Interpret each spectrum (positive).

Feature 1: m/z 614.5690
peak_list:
- [579.5332, 10000, "C37H71O4+ (H2O + NH3 lost)"]
- [313.2736, 5708, "C19H37O3+"]
- [341.3050, 5635, "C21H41O3+"]
- [614.5713, 2166, "precursor"]
- [597.5456, 746, "C37H73O5+ (NH3 lost)"]
Interpretation: DG 16:0_18:0, C37H72O5, [M+NH4]+; diacylglycerol by its class-specific fragments. Branching and the place of the chain on the backbone are not determined. Retention 8.4 min.

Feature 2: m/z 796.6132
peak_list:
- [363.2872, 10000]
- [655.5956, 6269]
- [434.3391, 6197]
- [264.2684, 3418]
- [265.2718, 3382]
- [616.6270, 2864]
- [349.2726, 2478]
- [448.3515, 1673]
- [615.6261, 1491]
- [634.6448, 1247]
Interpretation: No confident match or formula. Retention 8.4 min.

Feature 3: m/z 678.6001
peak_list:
- [643.5643, 10000, "C42H75O4+ (H2O + NH3 lost)"]
- [678.5988, 7827, "precursor"]
- [661.5714, 2891]
- [327.2867, 1848]
- [391.3209, 1125, "C25H43O3+"]
- [379.3209, 978, "C24H43O3+"]
- [339.2905, 976, "C21H39O3+"]
- [353.3041, 730, "C22H41O3+"]
- [365.3060, 582, "C23H41O3+"]
- [313.2730, 376]
Interpretation: Likely formula C42H76O5 ([M+NH4]+, ion C42H80NO5+). Class: Glycerolipids. Confidence 1.00. Retention 8.4 min.

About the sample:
Organism or sample type: Homo sapiens
Genotype: TM6SF2 wild type overexpression
Method: positive mode QTOF
Medium: delipidated serum DMEM
Strain: HuH-7_Lok
Time: 24 hours
Dose: 200 uM
Treatment: BSA-oleic acid
Material: cells
Data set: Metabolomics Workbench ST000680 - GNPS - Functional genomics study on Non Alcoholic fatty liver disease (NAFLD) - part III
